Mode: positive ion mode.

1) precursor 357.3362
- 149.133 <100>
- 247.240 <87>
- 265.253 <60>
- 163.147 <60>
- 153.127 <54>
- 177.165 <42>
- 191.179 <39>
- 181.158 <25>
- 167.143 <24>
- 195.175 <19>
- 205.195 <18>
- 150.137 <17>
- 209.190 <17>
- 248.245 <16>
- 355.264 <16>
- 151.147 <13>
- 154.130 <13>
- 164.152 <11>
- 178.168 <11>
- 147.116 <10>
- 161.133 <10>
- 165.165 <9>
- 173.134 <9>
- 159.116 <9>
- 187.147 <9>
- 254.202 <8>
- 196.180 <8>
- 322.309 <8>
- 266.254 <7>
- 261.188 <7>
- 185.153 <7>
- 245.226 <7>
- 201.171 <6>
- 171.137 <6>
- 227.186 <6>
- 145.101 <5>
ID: C22H45O3+; most likely C22H44O3 as [M+H]+. No structure assigned. Likely class: Fatty Acyls. Retention 5.1 min.
Peak assignments: m/z 195.175 C13H23O+ (loss of C9H22O2); m/z 191.179 C14H23+ (loss of C8H22O3); m/z 185.153 C11H21O2+ (loss of C11H24O); m/z 181.158 C12H21O+ (loss of C10H24O2); m/z 171.137 C10H19O2+ (loss of C12H26O); m/z 167.143 C11H19O+ (loss of C11H26O2); m/z 151.147 C11H19+

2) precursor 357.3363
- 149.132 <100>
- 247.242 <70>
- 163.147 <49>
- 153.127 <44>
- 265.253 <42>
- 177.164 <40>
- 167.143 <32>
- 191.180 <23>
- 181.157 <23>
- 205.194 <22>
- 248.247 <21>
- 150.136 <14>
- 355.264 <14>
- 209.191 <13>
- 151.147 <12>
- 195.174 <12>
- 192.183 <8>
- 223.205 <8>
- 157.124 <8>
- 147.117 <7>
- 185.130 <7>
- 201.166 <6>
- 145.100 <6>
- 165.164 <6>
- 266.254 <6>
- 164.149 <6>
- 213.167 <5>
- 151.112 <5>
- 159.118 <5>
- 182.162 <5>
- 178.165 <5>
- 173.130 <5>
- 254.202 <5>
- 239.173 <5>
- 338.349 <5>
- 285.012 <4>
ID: C22H45O3+; most likely C22H44O3 as [M+H]+. No structure assigned. Likely class: Fatty Acyls. Retention 5.3 min.
Peak assignments: m/z 195.174 C13H23O+ (loss of C9H22O2); m/z 191.180 C14H23+ (loss of C8H22O3); m/z 181.157 C12H21O+ (loss of C10H24O2); m/z 177.164 C13H21+ (loss of C9H24O3); m/z 167.143 C11H19O+ (loss of C11H26O2)

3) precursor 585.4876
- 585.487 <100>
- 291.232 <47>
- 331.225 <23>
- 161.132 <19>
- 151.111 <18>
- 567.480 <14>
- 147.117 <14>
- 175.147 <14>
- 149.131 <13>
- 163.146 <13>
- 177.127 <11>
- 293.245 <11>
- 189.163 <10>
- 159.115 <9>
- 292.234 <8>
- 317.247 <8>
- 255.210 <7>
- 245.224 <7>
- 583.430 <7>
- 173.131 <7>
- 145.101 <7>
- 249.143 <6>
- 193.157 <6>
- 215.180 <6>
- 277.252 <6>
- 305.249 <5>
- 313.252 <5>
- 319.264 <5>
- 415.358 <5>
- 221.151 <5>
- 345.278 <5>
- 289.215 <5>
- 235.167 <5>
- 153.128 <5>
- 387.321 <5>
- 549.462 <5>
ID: The ion is C38H65O4+. Likely class: Fatty Acyls. Retention 6.5 min.
Peak assignments: m/z 585.487 C38H65O4+ (precursor); m/z 415.358 C28H47O2+ (loss of C10H18O2); m/z 345.278 C23H37O2+; m/z 331.225 C21H31O3+; m/z 317.247 C21H33O2+; m/z 313.252 C22H33O+; m/z 289.215 C19H29O2+; m/z 277.252 C19H33O+; m/z 255.210 C19H27+; m/z 215.180 C16H23+; m/z 193.157 C13H21O+; m/z 189.163 C14H21+; m/z 177.127 C12H17O+; m/z 173.131 C13H17+

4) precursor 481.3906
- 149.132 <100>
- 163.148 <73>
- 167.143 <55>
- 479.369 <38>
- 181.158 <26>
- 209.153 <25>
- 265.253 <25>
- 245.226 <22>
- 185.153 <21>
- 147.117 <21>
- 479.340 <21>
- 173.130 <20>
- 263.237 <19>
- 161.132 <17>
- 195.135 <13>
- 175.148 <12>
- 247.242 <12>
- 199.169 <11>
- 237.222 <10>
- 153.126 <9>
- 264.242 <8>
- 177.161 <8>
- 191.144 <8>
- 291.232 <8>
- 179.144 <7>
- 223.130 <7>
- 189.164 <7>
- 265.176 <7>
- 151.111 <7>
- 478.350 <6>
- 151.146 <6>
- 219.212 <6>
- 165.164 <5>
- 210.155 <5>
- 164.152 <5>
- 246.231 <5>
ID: C29H53O5+; most likely C29H52O5 as [M+H]+. No structure assigned. Retention 5.6 min.
Peak assignments: m/z 263.237 C18H31O+; m/z 247.242 C18H31+; m/z 245.226 C18H29+; m/z 209.153 C13H21O2+; m/z 199.169 C12H23O2+; m/z 191.144 C13H19O+; m/z 189.164 C14H21+; m/z 185.153 C11H21O2+; m/z 181.158 C12H21O+; m/z 179.144 C12H19O+; m/z 167.143 C11H19O+; m/z 165.164 C12H21+

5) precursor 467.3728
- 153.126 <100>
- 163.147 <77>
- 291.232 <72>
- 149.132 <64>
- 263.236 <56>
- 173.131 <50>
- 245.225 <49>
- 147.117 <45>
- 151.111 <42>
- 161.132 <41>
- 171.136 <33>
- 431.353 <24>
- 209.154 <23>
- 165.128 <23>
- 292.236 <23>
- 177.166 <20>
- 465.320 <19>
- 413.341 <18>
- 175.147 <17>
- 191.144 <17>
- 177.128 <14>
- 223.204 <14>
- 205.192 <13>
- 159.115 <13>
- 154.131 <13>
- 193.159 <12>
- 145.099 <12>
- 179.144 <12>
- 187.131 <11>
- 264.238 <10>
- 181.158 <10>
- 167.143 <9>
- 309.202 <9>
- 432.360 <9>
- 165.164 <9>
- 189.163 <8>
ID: C28H51O5+; most likely C28H50O5 as [M+H]+. No structure assigned. Retention 5.1 min.
Peak assignments: m/z 431.353 C28H47O3+ (loss of 2 H2O); m/z 413.341 C28H45O2+ (loss of 3 H2O); m/z 263.236 C18H31O+; m/z 245.225 C18H29+; m/z 209.154 C13H21O2+; m/z 193.159 C13H21O+; m/z 191.144 C13H19O+; m/z 189.163 C14H21+; m/z 181.158 C12H21O+; m/z 173.131 C13H17+; m/z 167.143 C11H19O+; m/z 165.164 C12H21+; m/z 165.128 C11H17O+

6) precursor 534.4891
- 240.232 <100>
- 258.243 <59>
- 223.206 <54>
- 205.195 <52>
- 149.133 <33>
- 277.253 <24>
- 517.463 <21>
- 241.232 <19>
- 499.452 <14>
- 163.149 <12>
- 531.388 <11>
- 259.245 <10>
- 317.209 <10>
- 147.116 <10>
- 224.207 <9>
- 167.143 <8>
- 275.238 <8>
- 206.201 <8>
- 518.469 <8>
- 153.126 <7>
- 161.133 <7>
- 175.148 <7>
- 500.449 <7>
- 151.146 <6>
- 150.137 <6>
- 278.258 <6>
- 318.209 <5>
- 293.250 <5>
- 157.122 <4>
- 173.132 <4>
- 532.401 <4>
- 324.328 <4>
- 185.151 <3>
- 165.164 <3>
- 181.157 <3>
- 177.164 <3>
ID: The ion is C34H64NO3+. Retention 6.9 min.
Peak assignments: m/z 517.463 C34H61O3+ (loss of NH3); m/z 499.452 C34H59O2+ (loss of H2O + NH3); m/z 277.253 C19H33O+; m/z 258.243 C15H32NO2+; m/z 240.232 C15H30NO+; m/z 223.206 C15H27O+; m/z 205.195 C15H25+; m/z 173.132 C13H17+; m/z 167.143 C11H19O+; m/z 157.122 C9H17O2+

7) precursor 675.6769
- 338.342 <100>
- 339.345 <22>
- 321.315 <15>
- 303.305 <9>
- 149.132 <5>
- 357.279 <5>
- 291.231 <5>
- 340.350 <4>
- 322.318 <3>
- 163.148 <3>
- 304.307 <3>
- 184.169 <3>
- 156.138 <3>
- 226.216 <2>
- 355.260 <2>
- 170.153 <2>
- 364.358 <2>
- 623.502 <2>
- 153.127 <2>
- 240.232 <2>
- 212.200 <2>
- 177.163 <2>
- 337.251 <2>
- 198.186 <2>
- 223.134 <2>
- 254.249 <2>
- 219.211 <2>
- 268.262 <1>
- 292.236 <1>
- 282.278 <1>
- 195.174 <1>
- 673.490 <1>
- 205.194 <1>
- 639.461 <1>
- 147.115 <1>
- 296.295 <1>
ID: The ion is C44H87N2O2+. Likely class: Fatty Acyls. Retention 5.8 min.
Peak assignments: m/z 338.342 C22H44NO+; m/z 321.315 C22H41O+; m/z 303.305 C22H39+

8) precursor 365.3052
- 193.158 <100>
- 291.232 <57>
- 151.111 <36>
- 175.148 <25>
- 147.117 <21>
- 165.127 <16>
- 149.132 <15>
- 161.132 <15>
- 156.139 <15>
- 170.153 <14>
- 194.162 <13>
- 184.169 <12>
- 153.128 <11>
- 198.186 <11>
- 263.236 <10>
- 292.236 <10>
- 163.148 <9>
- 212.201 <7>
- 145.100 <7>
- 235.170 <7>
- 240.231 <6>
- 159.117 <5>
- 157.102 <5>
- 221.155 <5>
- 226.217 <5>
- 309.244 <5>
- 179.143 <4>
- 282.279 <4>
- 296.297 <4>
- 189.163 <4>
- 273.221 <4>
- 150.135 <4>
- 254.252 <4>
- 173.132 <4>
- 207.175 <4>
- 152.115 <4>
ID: C23H41O3+; most likely C23H40O3 as [M+H]+. No structure assigned. Retention 5.2 min.
Peak assignments: m/z 263.236 C18H31O+ (loss of C5H10O2); m/z 235.170 C15H23O2+ (loss of C8H18O); m/z 193.158 C13H21O+ (loss of C10H20O2); m/z 189.163 C14H21+ (loss of C9H20O3); m/z 179.143 C12H19O+ (loss of C11H22O2); m/z 165.127 C11H17O+; m/z 159.117 C12H15+; m/z 157.102 C12H13+

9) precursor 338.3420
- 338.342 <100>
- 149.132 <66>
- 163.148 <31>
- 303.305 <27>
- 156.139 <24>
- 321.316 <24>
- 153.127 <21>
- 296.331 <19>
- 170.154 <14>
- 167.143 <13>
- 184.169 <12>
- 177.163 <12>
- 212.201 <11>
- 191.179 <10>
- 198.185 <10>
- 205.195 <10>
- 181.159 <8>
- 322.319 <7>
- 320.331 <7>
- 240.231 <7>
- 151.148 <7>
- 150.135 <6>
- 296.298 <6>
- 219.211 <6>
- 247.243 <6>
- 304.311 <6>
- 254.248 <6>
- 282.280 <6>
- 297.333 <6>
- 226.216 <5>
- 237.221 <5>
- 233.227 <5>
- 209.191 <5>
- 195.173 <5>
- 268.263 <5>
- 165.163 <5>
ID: The ion is C22H44NO+. Retention 5.8 min.
Peak assignments: m/z 338.342 C22H44NO+ (precursor); m/z 321.316 C22H41O+ (loss of NH3); m/z 320.331 C22H42N+ (loss of H2O); m/z 303.305 C22H39+ (loss of H2O + NH3); m/z 296.331 C20H42N+ (loss of C2H2O); m/z 282.280 C18H36NO+ (loss of C4H8); m/z 268.263 C17H34NO+ (loss of C5H10); m/z 254.248 C16H32NO+ (loss of C6H12); m/z 240.231 C15H30NO+ (loss of C7H14); m/z 237.221 C16H29O+ (loss of C6H15N); m/z 226.216 C14H28NO+ (loss of C8H16); m/z 212.201 C13H26NO+ (loss of C9H18); m/z 198.185 C12H24NO+ (loss of C10H20); m/z 195.173 C13H23O+ (loss of C9H21N); m/z 184.169 C11H22NO+ (loss of C11H22); m/z 181.159 C12H21O+ (loss of C10H23N); m/z 177.163 C13H21+ (loss of C9H23NO); m/z 170.154 C10H20NO+ (loss of C12H24); m/z 167.143 C11H19O+ (loss of C11H25N); m/z 165.163 C12H21+ (loss of C10H23NO); m/z 156.139 C9H18NO+ (loss of C13H26); m/z 151.148 C11H19+ (loss of C11H25NO)

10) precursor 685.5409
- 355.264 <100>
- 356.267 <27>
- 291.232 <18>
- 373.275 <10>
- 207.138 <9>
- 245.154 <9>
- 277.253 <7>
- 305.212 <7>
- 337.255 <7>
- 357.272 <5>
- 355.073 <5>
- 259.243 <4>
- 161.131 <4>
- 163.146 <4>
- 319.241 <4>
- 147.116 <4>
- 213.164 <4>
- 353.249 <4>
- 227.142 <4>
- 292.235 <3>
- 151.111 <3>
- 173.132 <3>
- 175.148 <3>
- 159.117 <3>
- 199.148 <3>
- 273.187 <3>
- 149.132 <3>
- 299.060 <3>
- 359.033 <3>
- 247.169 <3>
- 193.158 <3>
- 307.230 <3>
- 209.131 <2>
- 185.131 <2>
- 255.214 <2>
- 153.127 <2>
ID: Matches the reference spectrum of *OC1CCC2(C)C(C1)CC(O)C1C2CC(O)C2(C)C(C(C)CCC(=O)O)CCC12 with * = one 19:2 acyl chain: C43H72O6, ion [M+H]+. Retention 6.1 min.
Peak assignments: m/z 355.264 C24H35O2+; m/z 319.241 C24H31+; m/z 305.212 C19H29O3+; m/z 277.253 C19H33O+; m/z 247.169 C16H23O2+; m/z 227.142 C16H19O+; m/z 213.164 C16H21+; m/z 207.138 C13H19O2+; m/z 199.148 C15H19+; m/z 193.158 C13H21O+; m/z 173.132 C13H17+; m/z 159.117 C12H15+

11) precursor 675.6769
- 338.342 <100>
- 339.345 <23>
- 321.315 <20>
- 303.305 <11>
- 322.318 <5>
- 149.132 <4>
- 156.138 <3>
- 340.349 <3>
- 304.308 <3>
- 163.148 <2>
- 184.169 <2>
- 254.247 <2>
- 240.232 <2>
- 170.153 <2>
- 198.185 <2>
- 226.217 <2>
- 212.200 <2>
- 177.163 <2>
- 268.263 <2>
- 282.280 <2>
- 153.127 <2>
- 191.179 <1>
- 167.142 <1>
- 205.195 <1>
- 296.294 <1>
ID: The ion is C44H87N2O2+. Likely class: Fatty Acyls. Retention 5.8 min.
Peak assignments: m/z 338.342 C22H44NO+; m/z 321.315 C22H41O+; m/z 303.305 C22H39+

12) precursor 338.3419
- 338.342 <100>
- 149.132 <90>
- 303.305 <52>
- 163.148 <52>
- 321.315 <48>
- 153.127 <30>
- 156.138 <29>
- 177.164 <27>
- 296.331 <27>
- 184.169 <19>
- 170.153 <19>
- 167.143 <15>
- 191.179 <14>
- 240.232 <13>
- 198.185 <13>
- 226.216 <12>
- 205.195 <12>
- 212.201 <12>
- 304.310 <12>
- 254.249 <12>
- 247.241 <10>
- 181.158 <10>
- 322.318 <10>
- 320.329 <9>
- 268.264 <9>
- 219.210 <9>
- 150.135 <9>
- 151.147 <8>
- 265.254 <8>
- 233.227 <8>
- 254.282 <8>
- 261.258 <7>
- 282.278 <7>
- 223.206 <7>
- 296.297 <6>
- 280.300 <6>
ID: The ion is C22H44NO+. Retention 5.5 min.
Peak assignments: m/z 338.342 C22H44NO+ (precursor); m/z 321.315 C22H41O+ (loss of NH3); m/z 320.329 C22H42N+ (loss of H2O); m/z 303.305 C22H39+ (loss of H2O + NH3); m/z 296.331 C20H42N+ (loss of C2H2O); m/z 282.278 C18H36NO+ (loss of C4H8); m/z 280.300 C19H38N+ (loss of C3H6O); m/z 268.264 C17H34NO+ (loss of C5H10); m/z 261.258 C19H33+ (loss of C3H11NO); m/z 240.232 C15H30NO+ (loss of C7H14); m/z 226.216 C14H28NO+ (loss of C8H16); m/z 223.206 C15H27O+ (loss of C7H17N); m/z 212.201 C13H26NO+ (loss of C9H18); m/z 198.185 C12H24NO+ (loss of C10H20); m/z 184.169 C11H22NO+ (loss of C11H22); m/z 181.158 C12H21O+ (loss of C10H23N); m/z 177.164 C13H21+ (loss of C9H23NO); m/z 170.153 C10H20NO+ (loss of C12H24); m/z 167.143 C11H19O+ (loss of C11H25N); m/z 156.138 C9H18NO+ (loss of C13H26); m/z 151.147 C11H19+ (loss of C11H25NO)

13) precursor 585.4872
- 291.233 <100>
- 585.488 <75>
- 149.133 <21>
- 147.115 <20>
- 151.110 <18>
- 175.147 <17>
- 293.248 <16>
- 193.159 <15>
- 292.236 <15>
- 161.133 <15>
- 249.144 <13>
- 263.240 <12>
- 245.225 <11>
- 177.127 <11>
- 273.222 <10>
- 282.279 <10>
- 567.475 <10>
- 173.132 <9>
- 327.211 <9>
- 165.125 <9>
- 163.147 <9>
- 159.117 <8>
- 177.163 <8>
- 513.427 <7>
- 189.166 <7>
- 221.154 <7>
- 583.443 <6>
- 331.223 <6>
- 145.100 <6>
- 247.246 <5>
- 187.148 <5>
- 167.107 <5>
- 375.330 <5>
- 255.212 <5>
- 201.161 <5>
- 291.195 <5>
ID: The ion is C38H65O4+. Likely class: Fatty Acyls. Retention 6.5 min.
Peak assignments: m/z 585.488 C38H65O4+ (precursor); m/z 567.475 C38H63O3+ (loss of H2O); m/z 513.427 C34H57O3+ (loss of C4H8O); m/z 293.248 C19H33O2+; m/z 291.195 C18H27O3+; m/z 273.222 C19H29O+; m/z 245.225 C18H29+; m/z 193.159 C13H21O+; m/z 187.148 C14H19+; m/z 177.163 C13H21+; m/z 177.127 C12H17O+; m/z 173.132 C13H17+; m/z 167.107 C10H15O2+; m/z 159.117 C12H15+

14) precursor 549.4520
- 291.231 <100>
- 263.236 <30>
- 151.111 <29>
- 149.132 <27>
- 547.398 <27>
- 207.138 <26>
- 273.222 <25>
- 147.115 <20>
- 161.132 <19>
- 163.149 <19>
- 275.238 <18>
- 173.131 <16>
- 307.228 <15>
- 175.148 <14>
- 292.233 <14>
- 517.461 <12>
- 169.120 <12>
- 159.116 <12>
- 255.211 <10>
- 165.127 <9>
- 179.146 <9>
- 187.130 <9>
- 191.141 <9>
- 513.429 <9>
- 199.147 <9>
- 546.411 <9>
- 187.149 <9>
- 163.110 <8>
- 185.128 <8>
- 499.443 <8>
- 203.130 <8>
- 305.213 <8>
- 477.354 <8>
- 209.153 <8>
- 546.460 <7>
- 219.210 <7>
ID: C34H61O5+; most likely C34H60O5 as [M+H]+. No structure assigned. Retention 6.2 min.
Peak assignments: m/z 513.429 C34H57O3+ (loss of 2 H2O); m/z 307.228 C19H31O3+; m/z 263.236 C18H31O+; m/z 255.211 C19H27+; m/z 219.210 C16H27+; m/z 209.153 C13H21O2+; m/z 207.138 C13H19O2+; m/z 165.127 C11H17O+; m/z 159.116 C12H15+

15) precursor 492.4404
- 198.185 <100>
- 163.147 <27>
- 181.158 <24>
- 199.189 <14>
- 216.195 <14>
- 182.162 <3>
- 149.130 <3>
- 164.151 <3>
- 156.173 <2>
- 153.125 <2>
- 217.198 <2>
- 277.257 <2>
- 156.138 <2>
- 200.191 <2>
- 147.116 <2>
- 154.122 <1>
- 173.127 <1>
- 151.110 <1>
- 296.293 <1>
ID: The ion is C31H58NO3+. Likely class: Fatty Acyls. Retention 6.5 min.
Peak assignments: m/z 216.195 C12H26NO2+; m/z 198.185 C12H24NO+; m/z 181.158 C12H21O+

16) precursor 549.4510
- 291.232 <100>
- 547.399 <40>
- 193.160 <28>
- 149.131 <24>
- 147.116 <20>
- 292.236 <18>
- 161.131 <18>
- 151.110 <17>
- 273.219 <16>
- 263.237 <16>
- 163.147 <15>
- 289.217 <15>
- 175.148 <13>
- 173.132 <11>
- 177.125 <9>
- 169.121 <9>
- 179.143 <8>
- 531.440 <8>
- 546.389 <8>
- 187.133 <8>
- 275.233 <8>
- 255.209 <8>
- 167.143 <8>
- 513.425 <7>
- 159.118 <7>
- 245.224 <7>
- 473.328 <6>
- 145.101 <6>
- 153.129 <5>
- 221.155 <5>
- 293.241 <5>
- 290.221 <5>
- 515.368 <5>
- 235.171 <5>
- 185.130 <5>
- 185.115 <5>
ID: C34H61O5+; most likely C34H60O5 as [M+H]+. No structure assigned. Retention 5.9 min.
Peak assignments: m/z 531.440 C34H59O4+ (loss of H2O); m/z 289.217 C19H29O2+; m/z 263.237 C18H31O+; m/z 255.209 C19H27+; m/z 187.133 C10H19O3+; m/z 179.143 C12H19O+; m/z 173.132 C13H17+; m/z 169.121 C10H17O2+; m/z 167.143 C11H19O+

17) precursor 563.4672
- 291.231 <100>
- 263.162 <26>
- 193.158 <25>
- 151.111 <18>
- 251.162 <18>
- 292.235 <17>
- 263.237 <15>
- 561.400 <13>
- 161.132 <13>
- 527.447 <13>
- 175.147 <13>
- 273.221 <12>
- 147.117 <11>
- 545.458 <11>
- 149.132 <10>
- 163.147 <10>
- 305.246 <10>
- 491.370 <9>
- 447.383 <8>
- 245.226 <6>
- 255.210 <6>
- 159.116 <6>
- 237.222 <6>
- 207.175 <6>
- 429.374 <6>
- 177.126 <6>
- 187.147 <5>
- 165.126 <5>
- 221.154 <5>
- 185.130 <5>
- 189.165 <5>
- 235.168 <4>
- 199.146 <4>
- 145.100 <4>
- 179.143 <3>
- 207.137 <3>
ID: C35H63O5+; most likely C35H62O5 as [M+H]+. No structure assigned. Likely class: Fatty Acyls. Retention 6.3 min.
Peak assignments: m/z 527.447 C35H59O3+ (loss of 2 H2O); m/z 491.370 C30H51O5+ (loss of C5H12); m/z 447.383 C29H51O3+ (loss of C6H12O2); m/z 305.246 C20H33O2+; m/z 273.221 C19H29O+; m/z 263.237 C18H31O+; m/z 255.210 C19H27+; m/z 245.226 C18H29+; m/z 237.222 C16H29O+; m/z 235.168 C15H23O2+; m/z 221.154 C14H21O2+; m/z 207.175 C14H23O+; m/z 193.158 C13H21O+; m/z 187.147 C14H19+; m/z 177.126 C12H17O+; m/z 165.126 C11H17O+; m/z 159.116 C12H15+

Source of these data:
Acquired on: maXis
Material: synthetic acyl ester mixture with fatty acid C19:2
Method: LC-MS/MS, maXis Q-ToF, positive mode
Run type: standard
Data set: Synthetic mixtures of acyl esters
MassIVE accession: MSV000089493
